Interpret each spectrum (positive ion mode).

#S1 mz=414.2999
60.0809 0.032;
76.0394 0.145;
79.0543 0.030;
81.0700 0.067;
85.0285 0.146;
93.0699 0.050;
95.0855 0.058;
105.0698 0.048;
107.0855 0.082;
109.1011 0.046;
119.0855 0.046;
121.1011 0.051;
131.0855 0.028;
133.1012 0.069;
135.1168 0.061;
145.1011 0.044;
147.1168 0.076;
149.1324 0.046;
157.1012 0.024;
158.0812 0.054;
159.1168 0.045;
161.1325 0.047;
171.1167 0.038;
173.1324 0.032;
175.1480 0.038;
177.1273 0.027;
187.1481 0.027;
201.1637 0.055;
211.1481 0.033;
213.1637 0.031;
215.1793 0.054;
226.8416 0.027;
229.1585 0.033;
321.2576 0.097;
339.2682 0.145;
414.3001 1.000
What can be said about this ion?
The ion is C26H40NO3+. Energy setting: 30.
Annotated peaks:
  60.0809: C3H10N+
  76.0394: C2H6NO2+
  79.0543: C6H7+
  81.0700: C6H9+
  85.0285: C4H5O2+
  93.0699: C7H9+
  95.0855: C7H11+
  105.0698: C8H9+
  107.0855: C8H11+
  109.1011: C8H13+
  119.0855: C9H11+
  121.1011: C9H13+
  131.0855: C10H11+
  133.1012: C10H13+
  135.1168: C10H15+
  145.1011: C11H13+
  147.1168: C11H15+
  149.1324: C11H17+
  157.1012: C12H13+
  158.0812: C7H12NO3+
  159.1168: C12H15+
  161.1325: C12H17+
  171.1167: C13H15+
  173.1324: C13H17+
  175.1480: C13H19+
  177.1273: C12H17O+
  187.1481: C14H19+
  201.1637: C15H21+
  211.1481: C16H19+
  213.1637: C16H21+
  215.1793: C16H23+
  229.1585: C16H21O+
  321.2576: C24H33+ loss of C2H7NO3
  339.2682: C24H35O+ loss of C2H5NO2
  414.3001: C26H40NO3+ (precursor)

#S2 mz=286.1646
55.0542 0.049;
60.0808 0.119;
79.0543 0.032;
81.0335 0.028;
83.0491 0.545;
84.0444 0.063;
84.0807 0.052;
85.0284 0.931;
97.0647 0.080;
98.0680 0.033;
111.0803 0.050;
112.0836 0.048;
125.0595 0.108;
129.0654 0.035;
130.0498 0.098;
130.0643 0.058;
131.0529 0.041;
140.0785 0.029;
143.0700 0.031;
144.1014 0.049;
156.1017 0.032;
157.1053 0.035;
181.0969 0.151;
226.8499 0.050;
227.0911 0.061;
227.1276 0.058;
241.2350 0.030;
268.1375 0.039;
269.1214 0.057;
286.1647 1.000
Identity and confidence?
[M+H]+ of CAR 7:2;O, C14H23NO5 (rule-based lipid annotation). The places of the oxygens and of any double bond are not determined. Energy setting: 30.
Annotated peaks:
  55.0542: C4H7+
  60.0808: C3H10N+
  83.0491: C5H7O+
  84.0444: C4H6NO+
  84.0807: C5H10N+
  85.0284: C4H5O2+
  97.0647: C6H9O+
  111.0803: C7H11O+
  125.0595: C7H9O2+
  130.0498: C5H8NO3+
  130.0643: C9H8N+
  144.1014: C7H14NO2+
  227.0911: C11H15O5+ loss of C3H9N
  227.1276: C12H19O4+ loss of C2H5NO
  286.1647: C14H24NO5+ (precursor)

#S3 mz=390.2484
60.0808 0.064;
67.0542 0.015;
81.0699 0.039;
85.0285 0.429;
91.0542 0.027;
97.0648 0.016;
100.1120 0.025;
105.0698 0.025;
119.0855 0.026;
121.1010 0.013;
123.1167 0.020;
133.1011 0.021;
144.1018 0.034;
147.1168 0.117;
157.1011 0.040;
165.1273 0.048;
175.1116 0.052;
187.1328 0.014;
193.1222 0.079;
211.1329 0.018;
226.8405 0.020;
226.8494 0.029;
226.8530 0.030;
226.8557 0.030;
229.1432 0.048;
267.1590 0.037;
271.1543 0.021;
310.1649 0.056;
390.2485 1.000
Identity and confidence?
C19H36NO7+; most likely C19H35NO7 as [M+H]+. No structure assigned. Energy setting: 30.
Annotated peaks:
  60.0808: C3H10N+
  81.0699: C6H9+
  85.0285: C4H5O2+
  91.0542: C7H7+
  100.1120: C6H14N+
  105.0698: C8H9+
  119.0855: C9H11+
  123.1167: C9H15+
  133.1011: C10H13+
  144.1018: C7H14NO2+
  147.1168: C11H15+
  157.1011: C12H13+
  165.1273: C11H17O+
  175.1116: C12H15O+
  193.1222: C12H17O2+
  211.1329: C12H19O3+
  229.1432: C12H21O4+
  271.1543: C14H23O5+
  310.1649: C16H24NO5+ loss of C3H12O2
  390.2485: C19H36NO7+ (precursor)

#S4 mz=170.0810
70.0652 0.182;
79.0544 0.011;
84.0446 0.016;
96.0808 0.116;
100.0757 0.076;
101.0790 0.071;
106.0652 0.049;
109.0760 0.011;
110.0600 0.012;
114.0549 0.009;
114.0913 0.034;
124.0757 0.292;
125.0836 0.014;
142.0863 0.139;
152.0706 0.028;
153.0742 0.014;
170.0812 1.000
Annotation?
The ion is C8H12NO3+. Energy setting: 30.
Annotated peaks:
  70.0652: C4H8N+
  84.0446: C4H6NO+ loss of C4H6O2
  96.0808: C6H10N+ loss of C2H2O3
  100.0757: C5H10NO+ loss of C3H2O2
  106.0652: C7H8N+ loss of CH2O2 + H2O
  110.0600: C6H8NO+ loss of C2H4O2
  114.0913: C6H12NO+ loss of C2O2
  124.0757: C7H10NO+ loss of CH2O2
  142.0863: C7H12NO2+ loss of CO
  152.0706: C8H10NO2+ loss of H2O
  170.0812: C8H12NO3+ (precursor)

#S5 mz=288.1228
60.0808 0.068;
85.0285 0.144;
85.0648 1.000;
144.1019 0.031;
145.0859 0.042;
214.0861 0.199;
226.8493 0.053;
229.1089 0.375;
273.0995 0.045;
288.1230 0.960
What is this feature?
The ion is C16H18NO4+. Energy setting: 30.
Annotated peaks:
  60.0808: C3H10N+
  85.0285: C4H5O2+
  85.0648: C5H9O+
  145.0859: C7H13O3+
  214.0861: C13H12NO2+ loss of C3H6O2
  229.1089: C14H15NO2+•
  288.1230: C16H18NO4+ (precursor)

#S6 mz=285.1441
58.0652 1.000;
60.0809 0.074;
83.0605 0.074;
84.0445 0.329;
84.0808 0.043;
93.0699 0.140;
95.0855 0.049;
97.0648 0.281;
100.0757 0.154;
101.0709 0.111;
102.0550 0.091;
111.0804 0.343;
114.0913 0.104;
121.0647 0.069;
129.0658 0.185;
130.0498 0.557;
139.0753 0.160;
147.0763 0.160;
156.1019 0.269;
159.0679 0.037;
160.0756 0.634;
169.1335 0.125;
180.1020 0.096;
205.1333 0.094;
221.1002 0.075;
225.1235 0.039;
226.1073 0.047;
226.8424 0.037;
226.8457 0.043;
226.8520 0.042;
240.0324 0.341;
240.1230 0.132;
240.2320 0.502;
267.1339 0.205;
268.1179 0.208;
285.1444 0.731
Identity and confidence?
C13H21N2O5+; most likely C13H20N2O5 as [M+H]+. No structure assigned. Energy setting: 30.
Annotated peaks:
  58.0652: C3H8N+
  60.0809: C3H10N+
  83.0605: C4H7N2+
  84.0445: C4H6NO+
  84.0808: C5H10N+
  93.0699: C7H9+
  95.0855: C7H11+
  97.0648: C6H9O+
  100.0757: C5H10NO+
  101.0709: C4H9N2O+
  102.0550: C4H8NO2+
  111.0804: C7H11O+
  114.0913: C6H12NO+
  121.0647: C8H9O+
  129.0658: C5H9N2O2+
  130.0498: C5H8NO3+
  139.0753: C8H11O2+
  147.0763: C5H11N2O3+
  156.1019: C8H14NO2+
  160.0756: C10H10NO+
  169.1335: C9H17N2O+
  180.1020: C10H14NO2+
  205.1333: C12H17N2O+ loss of CH4O4
  226.1073: C11H16NO4+ loss of C2H5NO
  240.1230: C12H18NO4+ loss of CH3NO
  267.1339: C13H19N2O4+ loss of H2O
  268.1179: C13H18NO5+ loss of NH3
  285.1444: C13H21N2O5+ (precursor)

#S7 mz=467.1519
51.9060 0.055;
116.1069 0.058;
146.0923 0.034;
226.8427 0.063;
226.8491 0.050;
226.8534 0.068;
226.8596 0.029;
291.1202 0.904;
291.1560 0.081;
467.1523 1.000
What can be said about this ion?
The ion is C20H28NaO11+. Energy setting: 30.
Annotated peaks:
  291.1202: C14H20NaO5+
  291.1560: C15H24NaO4+
  467.1523: C20H28NaO11+ (precursor)

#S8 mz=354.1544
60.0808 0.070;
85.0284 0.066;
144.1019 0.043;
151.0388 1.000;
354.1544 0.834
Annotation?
The ion is C17H24NO7+. Energy setting: 30.
Annotated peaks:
  60.0808: C3H10N+
  85.0284: C4H5O2+
  144.1019: C7H14NO2+
  151.0388: C8H7O3+
  354.1544: C17H24NO7+ (precursor)

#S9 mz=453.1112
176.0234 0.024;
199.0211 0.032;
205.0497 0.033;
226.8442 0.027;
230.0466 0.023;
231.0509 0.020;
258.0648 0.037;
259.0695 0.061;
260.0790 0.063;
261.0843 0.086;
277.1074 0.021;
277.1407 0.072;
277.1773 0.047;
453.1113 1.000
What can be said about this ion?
Unassigned. Energy setting: 30.

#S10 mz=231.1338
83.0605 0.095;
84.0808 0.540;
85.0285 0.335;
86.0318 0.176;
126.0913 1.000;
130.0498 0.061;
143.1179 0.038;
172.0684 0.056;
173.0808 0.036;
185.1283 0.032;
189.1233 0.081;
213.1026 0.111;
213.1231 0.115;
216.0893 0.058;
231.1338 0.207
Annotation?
The ion is C10H19N2O4+. Energy setting: 30.
Annotated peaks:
  83.0605: C4H7N2+
  84.0808: C5H10N+
  85.0285: C4H5O2+
  126.0913: C7H12NO+
  130.0498: C5H8NO3+
  189.1233: C8H17N2O3+ loss of C2H2O
  213.1231: C10H17N2O3+ loss of H2O
  231.1338: C10H19N2O4+ (precursor)

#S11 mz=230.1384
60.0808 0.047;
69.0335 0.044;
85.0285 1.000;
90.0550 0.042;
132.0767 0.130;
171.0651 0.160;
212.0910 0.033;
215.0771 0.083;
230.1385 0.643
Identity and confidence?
CAR 4:1, C11H19NO4, [M+H]+; acylcarnitine by its class-specific fragments. Energy setting: 30.
Annotated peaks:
  60.0808: C3H10N+
  69.0335: C4H5O+
  85.0285: C4H5O2+
  90.0550: C3H8NO2+
  171.0651: C8H11O4+ loss of C3H9N
  230.1385: C11H20NO4+ (precursor)

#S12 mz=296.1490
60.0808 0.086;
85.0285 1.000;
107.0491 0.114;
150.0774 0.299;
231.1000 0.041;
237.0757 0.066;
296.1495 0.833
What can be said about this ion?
The ion is C15H22NO5+. Energy setting: 30.
Annotated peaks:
  60.0808: C3H10N+
  85.0285: C4H5O2+
  107.0491: C7H7O+
  237.0757: C12H13O5+ loss of C3H9N
  296.1495: C15H22NO5+ (precursor)

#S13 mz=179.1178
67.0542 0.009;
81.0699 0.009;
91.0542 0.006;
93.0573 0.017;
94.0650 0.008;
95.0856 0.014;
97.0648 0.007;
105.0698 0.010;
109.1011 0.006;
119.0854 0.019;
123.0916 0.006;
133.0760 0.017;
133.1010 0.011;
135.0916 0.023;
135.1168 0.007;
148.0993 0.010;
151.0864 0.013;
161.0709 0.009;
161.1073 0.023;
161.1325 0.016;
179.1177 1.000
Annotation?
The ion is C10H15N2O+. Energy setting: 30.
Annotated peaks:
  67.0542: C5H7+
  81.0699: C6H9+ loss of C4H6N2O
  91.0542: C7H7+ loss of C3H8N2O
  93.0573: C6H7N+•
  94.0650: C6H8N+ loss of C4H7NO
  95.0856: C7H11+ loss of C3H4N2O
  97.0648: C6H9O+ loss of C4H6N2
  105.0698: C8H9+ loss of C2H6N2O
  109.1011: C8H13+ loss of C2H2N2O
  119.0854: C9H11+ loss of CH4N2O
  123.0916: C7H11N2+ loss of C3H4O
  133.0760: C8H9N2+ loss of C2H6O
  135.0916: C8H11N2+ loss of C2H4O
  148.0993: C9H12N2+•
  151.0864: C8H11N2O+ loss of C2H4
  161.1073: C10H13N2+ loss of H2O
  179.1177: C10H15N2O+ (precursor)

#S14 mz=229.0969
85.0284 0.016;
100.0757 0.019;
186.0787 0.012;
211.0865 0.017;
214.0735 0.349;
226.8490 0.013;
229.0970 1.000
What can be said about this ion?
C13H13N2O2+; most likely C13H12N2O2 as [M+H]+. No structure assigned. Energy setting: 30.
Annotated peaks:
  85.0284: C4H5O2+
  211.0865: C13H11N2O+ loss of H2O
  214.0735: C12H10N2O2+•
  229.0970: C13H13N2O2+ (precursor)

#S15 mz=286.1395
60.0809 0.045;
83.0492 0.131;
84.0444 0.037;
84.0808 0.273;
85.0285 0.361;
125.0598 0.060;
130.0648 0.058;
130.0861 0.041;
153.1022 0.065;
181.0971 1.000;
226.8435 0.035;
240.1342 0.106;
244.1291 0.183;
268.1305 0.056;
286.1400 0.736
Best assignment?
C12H20N3O5+; most likely C12H19N3O5 as [M+H]+. No structure assigned. Energy setting: 30.
Annotated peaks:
  60.0809: C3H10N+
  83.0492: C5H7O+
  84.0808: C5H10N+
  85.0285: C4H5O2+
  125.0598: C7H9O2+
  130.0648: C9H8N+
  130.0861: C6H12NO2+
  153.1022: C8H13N2O+
  181.0971: C9H13N2O2+
  240.1342: C11H18N3O3+ loss of CH2O2
  244.1291: C10H18N3O4+ loss of C2H2O
  286.1400: C12H20N3O5+ (precursor)

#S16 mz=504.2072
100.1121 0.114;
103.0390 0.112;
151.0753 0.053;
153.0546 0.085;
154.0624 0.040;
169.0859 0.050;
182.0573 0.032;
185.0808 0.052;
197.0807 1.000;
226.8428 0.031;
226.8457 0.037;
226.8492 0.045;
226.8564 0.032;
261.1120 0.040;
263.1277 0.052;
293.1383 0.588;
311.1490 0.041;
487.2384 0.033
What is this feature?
C22H34NO12+; most likely C22H30O12 as [M+NH4]+. No structure assigned. Energy setting: 30.
Annotated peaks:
  103.0390: C4H7O3+
  151.0753: C9H11O2+
  153.0546: C8H9O3+
  169.0859: C9H13O3+
  185.0808: C9H13O4+
  197.0807: C10H13O4+
  263.1277: C15H19O4+
  293.1383: C16H21O5+
  311.1490: C16H23O6+

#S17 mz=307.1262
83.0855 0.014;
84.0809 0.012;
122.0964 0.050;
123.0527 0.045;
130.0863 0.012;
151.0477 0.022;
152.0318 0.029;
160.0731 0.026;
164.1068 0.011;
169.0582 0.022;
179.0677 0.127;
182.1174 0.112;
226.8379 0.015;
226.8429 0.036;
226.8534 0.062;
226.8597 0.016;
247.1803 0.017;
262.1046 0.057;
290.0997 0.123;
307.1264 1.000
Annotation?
The ion is C13H20N2NaO5+. Energy setting: 30.
Annotated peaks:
  83.0855: C6H11+
  84.0809: C5H10N+
  122.0964: C8H12N+
  123.0527: C4H8N2NaO+
  130.0863: C6H12NO2+
  151.0477: C5H8N2NaO2+
  152.0318: C5H7NNaO3+
  160.0731: C8H11NNaO+
  164.1068: C10H14NO+
  169.0582: C5H10N2NaO3+
  179.0677: C8H12NaO3+
  182.1174: C10H16NO2+
  262.1046: C12H17NNaO4+ loss of CH3NO
  290.0997: C13H17NNaO5+ loss of NH3
  307.1264: C13H20N2NaO5+ (precursor)

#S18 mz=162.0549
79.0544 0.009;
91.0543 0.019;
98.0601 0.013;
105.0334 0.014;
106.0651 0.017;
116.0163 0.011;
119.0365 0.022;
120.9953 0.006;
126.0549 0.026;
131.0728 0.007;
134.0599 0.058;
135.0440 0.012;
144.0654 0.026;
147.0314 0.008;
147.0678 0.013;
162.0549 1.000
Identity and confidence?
The ion is C9H8NO2+. Energy setting: 30.
Annotated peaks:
  79.0544: C6H7+ loss of C3HNO2
  91.0543: C7H7+ loss of C2HNO2
  105.0334: C7H5O+ loss of C2H3NO
  106.0651: C7H8N+ loss of C2O2
  119.0365: C7H5NO+•
  134.0599: C8H8NO+ loss of CO
  135.0440: C8H7O2+ loss of HCN
  147.0314: C8H5NO2+•
  162.0549: C9H8NO2+ (precursor)
Candidates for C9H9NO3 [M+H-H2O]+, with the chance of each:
  3-hydroxy-7-methoxy-2,3-dihydroisoindol-1-one, COc1cccc2c1C(=O)NC2O (0.13)
  none of these (0.87)
